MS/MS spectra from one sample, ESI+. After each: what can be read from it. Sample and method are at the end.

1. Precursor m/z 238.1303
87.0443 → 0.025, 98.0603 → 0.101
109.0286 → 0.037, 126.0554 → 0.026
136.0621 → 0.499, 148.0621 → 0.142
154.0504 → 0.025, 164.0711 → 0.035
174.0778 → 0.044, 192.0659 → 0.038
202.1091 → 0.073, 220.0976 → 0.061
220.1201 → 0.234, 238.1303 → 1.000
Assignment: Ion C10H16N5O2+, likely [M+H]+ of C10H15N5O2; structure open. Likely class: Imidazopyrimidines. Confidence 0.98. Elutes at 2.9 min.
Possible structures for C10H15N5O2 [M+H]+ (probability): 12% OCC(CO)CCNc1nc[nH]c2ncnc1-2 (in silico); 4% 2-[2-(2-aminopurin-9-yl)ethyl]propane-1,3-diol, Nc1ncc2ncn(CCC(CO)CO)c2n1; 84% none of these
Annotated peaks: 238.1303: C10H16N5O2+ precursor; 220.1201: C10H14N5O+ (H2O lost); 202.1091: C10H12N5+ (2 H2O lost); 174.0778: C8H8N5+ (C2H8O2 lost); 148.0621: C6H6N5+ (C4H10O2 lost); 136.0621: C5H6N5+; 126.0554: C6H8NO2+; 109.0286: C6H5O2+; 98.0603: C5H8NO+; 87.0443: C4H7O2+

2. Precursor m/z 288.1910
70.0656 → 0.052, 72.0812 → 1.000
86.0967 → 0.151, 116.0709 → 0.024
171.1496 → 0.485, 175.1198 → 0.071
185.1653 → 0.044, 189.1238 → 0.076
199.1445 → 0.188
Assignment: Ion C13H26N3O4+, likely [M+H]+ of C13H25N3O4; structure open. Likely class: Polypeptides. Confidence 1.00. Elutes at 2.9 min.
Possible structures for C13H25N3O4 [M+H]+ (probability): 27% Val-Val-Ala, CC(NC(=O)C(NC(=O)C(N)C(C)C)C(C)C)C(=O)O; 7% Val-Ala-Val, CC(NC(=O)C(N)C(C)C)C(=O)NC(C(=O)O)C(C)C; 66% none of these
Annotated peaks: 199.1445: C10H19N2O2+ (C3H7NO2 lost); 189.1238: C8H17N2O3+ (C5H9NO lost); 185.1653: C10H21N2O+; 171.1496: C9H19N2O+; 86.0967: C5H12N+; 72.0812: C4H10N+; 70.0656: C4H8N+

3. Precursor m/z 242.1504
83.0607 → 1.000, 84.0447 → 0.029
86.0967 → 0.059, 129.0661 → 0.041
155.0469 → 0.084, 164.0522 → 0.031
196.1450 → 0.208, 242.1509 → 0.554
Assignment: Composition C11H20N3O3+; not identified further. Likely class: Carboxylic acids and derivatives. Confidence 0.99. Elutes at 2.9 min.
Annotated peaks: 242.1509: C11H20N3O3+ precursor; 196.1450: C10H18N3O+ (CH2O2 lost); 129.0661: C5H9N2O2+; 86.0967: C5H12N+; 83.0607: C4H7N2+

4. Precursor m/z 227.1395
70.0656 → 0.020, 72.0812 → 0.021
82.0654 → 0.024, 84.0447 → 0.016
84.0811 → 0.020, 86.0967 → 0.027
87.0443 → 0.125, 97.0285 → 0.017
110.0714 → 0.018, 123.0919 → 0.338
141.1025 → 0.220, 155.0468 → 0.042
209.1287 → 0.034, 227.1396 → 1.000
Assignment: Composition C11H19N2O3+; not identified further. Confidence 0.96. Elutes at 2.9 min.
Annotated peaks: 227.1396: C11H19N2O3+ precursor; 209.1287: C11H17N2O2+ (H2O lost); 141.1025: C7H13N2O+ (C4H6O2 lost); 123.0919: C7H11N2+; 97.0285: C5H5O2+; 87.0443: C4H7O2+; 86.0967: C5H12N+; 84.0811: C5H10N+; 84.0447: C4H6NO+; 82.0654: C5H8N+; 72.0812: C4H10N+; 70.0656: C4H8N+

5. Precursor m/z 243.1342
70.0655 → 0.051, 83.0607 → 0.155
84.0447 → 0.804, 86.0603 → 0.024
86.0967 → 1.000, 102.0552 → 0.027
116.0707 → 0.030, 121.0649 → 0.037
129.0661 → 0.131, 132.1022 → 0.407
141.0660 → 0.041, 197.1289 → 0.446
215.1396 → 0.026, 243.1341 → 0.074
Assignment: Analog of Pyroglutamylvaline (CC(C)C(NC(=O)C1CCC(=O)N1)C(=O)O); mass difference +14.0157, +CH2. Formula C11H18N2O4, [M+H]+. Reads as one more CH2 (methylated form or homolog). The link is tentative. Elutes at 3.0 min.
Annotated peaks: 243.1341: C11H19N2O4+ precursor; 197.1289: C10H17N2O2+ (CH2O2 lost); 132.1022: C6H14NO2+; 129.0661: C5H9N2O2+; 116.0707: C5H10NO2+; 86.0967: C5H12N+; 84.0447: C4H6NO+; 70.0655: C4H8N+

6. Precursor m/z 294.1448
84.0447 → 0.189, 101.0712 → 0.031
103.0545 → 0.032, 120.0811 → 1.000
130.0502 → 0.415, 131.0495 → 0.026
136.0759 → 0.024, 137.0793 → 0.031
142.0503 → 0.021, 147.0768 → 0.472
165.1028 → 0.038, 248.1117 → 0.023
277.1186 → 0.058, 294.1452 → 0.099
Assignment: [M+H]+ of C14H19N3O4: Phe-Gln, NC(=O)CCC(NC(=O)C(N)Cc1ccccc1)C(=O)O, or an isomer much like it. Likely class: Carboxylic acids and derivatives. Confidence 0.92. Elutes at 3.0 min.
Possible structures for C14H19N3O4 [M+H]+ (probability): 92% Phe-Gln, NC(=O)CCC(NC(=O)C(N)Cc1ccccc1)C(=O)O; 8% none of these
Annotated peaks: 294.1452: C14H20N3O4+ precursor; 277.1186: C14H17N2O4+ (NH3 lost); 147.0768: C5H11N2O3+; 130.0502: C5H8NO3+; 120.0811: C8H10N+; 84.0447: C4H6NO+

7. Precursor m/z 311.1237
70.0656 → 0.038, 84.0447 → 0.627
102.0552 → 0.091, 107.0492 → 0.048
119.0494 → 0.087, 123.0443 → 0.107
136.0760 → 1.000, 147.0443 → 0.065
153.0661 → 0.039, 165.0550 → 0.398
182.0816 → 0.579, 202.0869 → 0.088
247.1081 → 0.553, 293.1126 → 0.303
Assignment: C14H18N2O6, seen as [M+H]+. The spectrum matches alpha-Glutamyl-Tyrosine, NC(CCC(=O)O)C(=O)NC(Cc1ccc(O)cc1)C(=O)O (MSI level 2). Belongs to Organic acids and derivatives / Carboxylic acids and derivatives. Elutes at 3.0 min.
Annotated peaks: 293.1126: C14H17N2O5+ (H2O lost); 247.1081: C13H15N2O3+ (CH2O2 + H2O lost); 202.0869: C12H12NO2+; 182.0816: C9H12NO3+ from *NC(Cc1ccc(O)cc1)C(=O)O; 165.0550: C9H9O3+ from *C(Cc1ccc(O)cc1)C(=O)O; 153.0661: C7H9N2O2+; 136.0760: C8H10NO+ tyrosine immonium; 102.0552: C4H8NO2+ from *C(N)CCC(=O)O; 84.0447: C4H6NO+

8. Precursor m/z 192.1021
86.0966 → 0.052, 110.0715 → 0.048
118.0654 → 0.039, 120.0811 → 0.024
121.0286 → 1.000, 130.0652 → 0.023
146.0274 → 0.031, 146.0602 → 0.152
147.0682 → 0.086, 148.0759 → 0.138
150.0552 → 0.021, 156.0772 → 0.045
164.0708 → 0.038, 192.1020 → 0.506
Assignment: Composition C11H14NO2+; not identified further. Confidence 0.99. Elutes at 3.1 min.
Annotated peaks: 192.1020: C11H14NO2+ precursor; 148.0759: C9H10NO+ (C2H4O lost); 146.0602: C9H8NO+ (C2H6O lost); 121.0286: C7H5O2+ (C4H9N lost)

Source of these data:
Organism: Solanum lycopersicum
MS platform: Q Exactive
Run details: material: Endocarp; method: Scherzo column, positive ESI, Q Exactive; extract: methanol-water (1:1)
Dataset: Tomato Endophyte Positive Mode
Keywords: Tomato, Endophyte
